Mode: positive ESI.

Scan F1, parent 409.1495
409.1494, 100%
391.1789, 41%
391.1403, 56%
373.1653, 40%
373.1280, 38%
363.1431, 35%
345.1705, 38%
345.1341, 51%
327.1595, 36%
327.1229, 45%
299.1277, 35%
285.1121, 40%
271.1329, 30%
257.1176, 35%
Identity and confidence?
The ion is C20H25O9+. (p = 0.99). Retention 5.2 min.

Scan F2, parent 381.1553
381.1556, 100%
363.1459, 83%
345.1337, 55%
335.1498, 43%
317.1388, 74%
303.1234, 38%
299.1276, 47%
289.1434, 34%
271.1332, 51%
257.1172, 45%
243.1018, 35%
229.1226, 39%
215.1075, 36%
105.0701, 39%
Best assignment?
Fragment formulas: 363.1459 C19H23O7+, 345.1337 C19H21O6+, 317.1388 C18H21O5+. Likely formula C19H24O8 ([M+H]+, ion C19H25O8+). (p = 0.95). Retention 5.3 min.

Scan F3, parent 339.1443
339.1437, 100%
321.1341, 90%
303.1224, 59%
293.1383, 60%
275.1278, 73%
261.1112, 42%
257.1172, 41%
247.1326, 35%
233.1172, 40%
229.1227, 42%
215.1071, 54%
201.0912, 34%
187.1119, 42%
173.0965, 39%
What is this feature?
Fragment formulas: 321.1341 C17H21O6+, 303.1224 C17H19O5+, 293.1383 C16H21O5+, 275.1278 C16H19O4+, 229.1227 C15H17O2+, 215.1071 C14H15O2+. Likely formula C17H22O7 ([M+H]+, ion C17H23O7+). (p = 0.95). Retention 5.3 min.

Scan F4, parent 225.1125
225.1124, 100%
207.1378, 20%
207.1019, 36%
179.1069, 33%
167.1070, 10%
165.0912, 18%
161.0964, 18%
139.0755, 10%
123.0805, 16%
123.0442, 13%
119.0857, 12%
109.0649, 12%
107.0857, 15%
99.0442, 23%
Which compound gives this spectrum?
The ion is C12H17O4+. (p = 1.00). Retention 5.3 min.

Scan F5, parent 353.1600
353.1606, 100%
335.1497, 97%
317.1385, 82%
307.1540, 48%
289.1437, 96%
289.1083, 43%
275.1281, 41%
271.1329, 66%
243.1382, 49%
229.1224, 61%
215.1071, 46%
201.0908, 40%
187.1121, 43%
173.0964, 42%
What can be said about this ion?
Peaks explained: 335.1497 C18H23O6+, 289.1437 C17H21O4+. Likely formula C18H24O7 ([M+H]+, ion C18H25O7+). (p = 0.85). Retention 5.3 min.

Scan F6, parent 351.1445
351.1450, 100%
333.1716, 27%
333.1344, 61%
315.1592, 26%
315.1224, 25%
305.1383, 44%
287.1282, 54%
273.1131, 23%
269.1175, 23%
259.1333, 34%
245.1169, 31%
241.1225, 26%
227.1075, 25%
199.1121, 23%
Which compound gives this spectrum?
Likely formula C18H22O7 ([M+H]+, ion C18H23O7+). (p = 0.89). Retention 5.3 min.

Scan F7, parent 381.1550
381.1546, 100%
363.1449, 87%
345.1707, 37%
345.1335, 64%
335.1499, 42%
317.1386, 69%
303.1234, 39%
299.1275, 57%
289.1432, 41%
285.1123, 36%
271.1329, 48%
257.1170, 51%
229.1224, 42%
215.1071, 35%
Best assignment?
Likely formula C19H24O8 ([M+H]+, ion C19H25O8+). (p = 0.95). Retention 5.4 min.

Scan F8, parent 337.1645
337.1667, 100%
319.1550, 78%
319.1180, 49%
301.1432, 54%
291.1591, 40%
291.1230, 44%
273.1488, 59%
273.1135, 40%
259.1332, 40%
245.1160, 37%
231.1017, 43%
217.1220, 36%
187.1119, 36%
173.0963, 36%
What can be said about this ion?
Likely formula C18H24O6 ([M+H]+, ion C18H25O6+). (p = 0.93). Retention 5.4 min.

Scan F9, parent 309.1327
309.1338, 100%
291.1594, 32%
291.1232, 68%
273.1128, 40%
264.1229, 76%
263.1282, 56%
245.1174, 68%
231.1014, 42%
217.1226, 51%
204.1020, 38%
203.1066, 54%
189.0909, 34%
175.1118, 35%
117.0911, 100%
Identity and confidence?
Likely formula C16H20O6 ([M+H]+, ion C16H21O6+). (p = 0.91). Retention 5.4 min.

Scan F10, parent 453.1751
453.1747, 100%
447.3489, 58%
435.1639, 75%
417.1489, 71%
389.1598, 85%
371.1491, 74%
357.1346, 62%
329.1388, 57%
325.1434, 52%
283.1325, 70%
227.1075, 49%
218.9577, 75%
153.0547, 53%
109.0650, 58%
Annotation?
Likely formula C22H28O10 ([M+H]+, ion C22H29O10+). (p = 0.90). Retention 5.4 min.

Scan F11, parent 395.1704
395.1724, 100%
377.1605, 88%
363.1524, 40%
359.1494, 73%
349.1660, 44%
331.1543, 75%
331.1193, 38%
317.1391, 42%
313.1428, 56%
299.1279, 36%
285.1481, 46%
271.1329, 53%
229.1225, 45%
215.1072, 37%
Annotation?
Likely formula C20H26O8 ([M+H]+, ion C20H27O8+). Class: Prenol lipids. (p = 0.96). Retention 5.4 min.

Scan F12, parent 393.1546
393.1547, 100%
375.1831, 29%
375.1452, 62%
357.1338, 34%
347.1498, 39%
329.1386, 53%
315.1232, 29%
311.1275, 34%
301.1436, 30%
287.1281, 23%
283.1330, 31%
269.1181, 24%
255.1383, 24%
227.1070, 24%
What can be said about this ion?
The ion is C20H25O8+. (p = 1.00). Retention 5.4 min.

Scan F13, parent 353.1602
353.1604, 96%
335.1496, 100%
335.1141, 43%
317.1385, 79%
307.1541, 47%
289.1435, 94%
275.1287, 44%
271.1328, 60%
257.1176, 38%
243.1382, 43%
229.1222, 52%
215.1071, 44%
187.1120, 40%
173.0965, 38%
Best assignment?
Likely formula C18H24O7 ([M+H]+, ion C18H25O7+). (p = 0.84). Retention 5.4 min.

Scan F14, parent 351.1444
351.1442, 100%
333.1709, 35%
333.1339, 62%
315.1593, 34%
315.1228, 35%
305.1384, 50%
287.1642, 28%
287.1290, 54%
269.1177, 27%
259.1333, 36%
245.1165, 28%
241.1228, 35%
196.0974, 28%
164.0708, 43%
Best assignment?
The ion is C18H23O7+. (p = 1.00). Retention 5.4 min.

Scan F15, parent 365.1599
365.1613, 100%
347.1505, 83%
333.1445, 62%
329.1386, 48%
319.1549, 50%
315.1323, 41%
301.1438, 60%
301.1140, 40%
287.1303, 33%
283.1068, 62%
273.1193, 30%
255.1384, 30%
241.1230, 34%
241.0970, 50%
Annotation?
Likely formula C19H24O7 ([M+H]+, ion C19H25O7+). (p = 0.93). Retention 5.4 min.

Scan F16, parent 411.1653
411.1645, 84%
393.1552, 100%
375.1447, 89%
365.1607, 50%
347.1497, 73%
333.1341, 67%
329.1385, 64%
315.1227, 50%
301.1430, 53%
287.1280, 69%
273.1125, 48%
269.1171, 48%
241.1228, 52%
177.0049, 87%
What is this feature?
Fragments: 393.1552 C20H25O8+, 375.1447 C20H23O7+. Likely formula C20H26O9 ([M+H]+, ion C20H27O9+). (p = 0.94). Retention 5.4 min.

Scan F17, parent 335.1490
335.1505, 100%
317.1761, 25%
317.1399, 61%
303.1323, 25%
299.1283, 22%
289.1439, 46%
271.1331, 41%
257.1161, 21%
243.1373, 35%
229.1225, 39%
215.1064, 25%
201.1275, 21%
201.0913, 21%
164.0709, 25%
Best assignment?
The ion is C18H23O6+. (p = 1.00). Retention 5.4 min.

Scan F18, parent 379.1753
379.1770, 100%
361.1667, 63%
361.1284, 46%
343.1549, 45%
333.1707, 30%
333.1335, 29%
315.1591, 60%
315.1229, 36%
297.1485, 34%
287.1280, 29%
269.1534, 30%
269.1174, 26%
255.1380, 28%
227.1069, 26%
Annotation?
Assigned ions: 361.1667 C20H25O6+, 343.1549 C20H23O5+, 315.1591 C19H23O4+, 315.1229 C18H19O5+. Likely formula C20H26O7 ([M+H]+, ion C20H27O7+). (p = 0.92). Retention 5.4 min.

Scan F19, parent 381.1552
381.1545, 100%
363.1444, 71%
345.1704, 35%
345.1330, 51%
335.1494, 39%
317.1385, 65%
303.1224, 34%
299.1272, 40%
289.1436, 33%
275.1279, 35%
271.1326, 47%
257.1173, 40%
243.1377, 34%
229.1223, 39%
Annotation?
Fragments: 363.1444 C19H23O7+, 345.1330 C19H21O6+, 317.1385 C18H21O5+, 271.1326 C17H19O3+. Likely formula C19H24O8 ([M+H]+, ion C19H25O8+). (p = 0.95). Retention 5.5 min.

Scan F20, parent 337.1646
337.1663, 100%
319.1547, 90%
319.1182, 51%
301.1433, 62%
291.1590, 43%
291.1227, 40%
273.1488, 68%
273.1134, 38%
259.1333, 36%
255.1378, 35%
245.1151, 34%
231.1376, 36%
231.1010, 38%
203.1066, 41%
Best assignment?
Fragments: 319.1547 C18H23O5+, 301.1433 C18H21O4+, 291.1590 C17H23O4+, 273.1488 C17H21O3+. Likely formula C18H24O6 ([M+H]+, ion C18H25O6+). (p = 0.94). Retention 5.5 min.

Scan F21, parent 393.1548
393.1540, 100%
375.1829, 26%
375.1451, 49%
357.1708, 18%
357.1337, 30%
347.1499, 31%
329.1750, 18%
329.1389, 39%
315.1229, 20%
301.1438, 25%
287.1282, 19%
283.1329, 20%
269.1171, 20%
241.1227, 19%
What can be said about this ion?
The ion is C20H25O8+. (p = 1.00). Retention 5.5 min.

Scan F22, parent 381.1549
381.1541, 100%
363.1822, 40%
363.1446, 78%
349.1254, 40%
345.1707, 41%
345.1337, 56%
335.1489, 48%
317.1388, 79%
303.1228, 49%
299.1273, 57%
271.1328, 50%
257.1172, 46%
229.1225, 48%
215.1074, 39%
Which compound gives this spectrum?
Fragments: 363.1446 C19H23O7+, 317.1388 C18H21O5+. The ion is C19H25O8+. (p = 1.00). Retention 5.6 min.

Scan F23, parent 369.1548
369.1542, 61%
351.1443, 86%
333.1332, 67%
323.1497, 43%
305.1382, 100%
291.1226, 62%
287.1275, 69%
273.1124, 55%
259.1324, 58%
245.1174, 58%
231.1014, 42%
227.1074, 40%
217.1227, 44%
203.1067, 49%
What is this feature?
Likely formula C18H24O8 ([M+H]+, ion C18H25O8+). (p = 0.96). Retention 5.6 min.

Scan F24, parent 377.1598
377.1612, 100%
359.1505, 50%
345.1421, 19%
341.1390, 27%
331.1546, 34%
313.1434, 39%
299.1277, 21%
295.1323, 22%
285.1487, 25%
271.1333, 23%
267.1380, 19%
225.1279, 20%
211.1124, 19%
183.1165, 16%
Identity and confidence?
Assigned ions: 359.1505 C20H23O6+, 313.1434 C19H21O4+. The ion is C20H25O7+. (p = 1.00). Retention 5.6 min.

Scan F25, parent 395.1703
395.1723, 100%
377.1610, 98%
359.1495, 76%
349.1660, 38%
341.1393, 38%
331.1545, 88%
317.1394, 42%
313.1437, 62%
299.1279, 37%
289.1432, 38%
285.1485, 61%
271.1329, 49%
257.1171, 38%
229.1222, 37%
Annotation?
Likely formula C20H26O8 ([M+H]+, ion C20H27O8+). Class: Prenol lipids. (p = 0.96). Retention 5.6 min.

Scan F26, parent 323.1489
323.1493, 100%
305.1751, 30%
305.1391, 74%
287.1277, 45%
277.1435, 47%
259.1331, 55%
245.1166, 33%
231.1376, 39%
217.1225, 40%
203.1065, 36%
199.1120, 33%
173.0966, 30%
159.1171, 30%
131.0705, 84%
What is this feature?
The ion is C17H23O6+. (p = 1.00). Retention 5.6 min.

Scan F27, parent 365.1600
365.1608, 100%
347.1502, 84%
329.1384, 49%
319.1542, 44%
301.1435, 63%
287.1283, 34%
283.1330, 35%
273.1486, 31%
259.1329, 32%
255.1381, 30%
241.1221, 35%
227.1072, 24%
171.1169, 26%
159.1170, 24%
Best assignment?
The ion is C19H25O7+. (p = 1.00). Retention 5.6 min.

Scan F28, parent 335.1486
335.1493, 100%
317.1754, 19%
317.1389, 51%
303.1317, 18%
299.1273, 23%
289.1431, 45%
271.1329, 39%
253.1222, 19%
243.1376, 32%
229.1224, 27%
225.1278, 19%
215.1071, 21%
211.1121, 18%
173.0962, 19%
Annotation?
The ion is C18H23O6+. (p = 1.00). Retention 5.6 min.

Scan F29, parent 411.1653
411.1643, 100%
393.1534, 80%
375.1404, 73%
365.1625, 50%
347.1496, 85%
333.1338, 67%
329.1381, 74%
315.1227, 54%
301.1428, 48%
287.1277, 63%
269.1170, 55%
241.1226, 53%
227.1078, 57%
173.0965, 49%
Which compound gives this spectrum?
Assigned ions: 393.1534 C20H25O8+, 347.1496 C19H23O6+, 329.1381 C19H21O5+. Likely formula C20H26O9 ([M+H]+, ion C20H27O9+). (p = 0.94). Retention 5.6 min.

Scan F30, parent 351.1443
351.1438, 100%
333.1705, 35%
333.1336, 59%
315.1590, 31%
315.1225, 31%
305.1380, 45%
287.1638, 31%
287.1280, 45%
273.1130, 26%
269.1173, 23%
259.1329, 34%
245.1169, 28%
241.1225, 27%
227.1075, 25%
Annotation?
The ion is C18H23O7+. (p = 1.00). Retention 5.6 min.

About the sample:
Source given for the study: environmental samples
Acquired on: Q-Exactive
Preparation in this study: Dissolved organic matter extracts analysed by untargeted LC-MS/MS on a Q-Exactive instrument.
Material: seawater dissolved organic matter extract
Method: Q-Exactive LC-MS/MS
Title: DOM Scripps Pier - 02162016
Tags: dissolved organic matter, metabolomics, non-targted LC-MS/MS
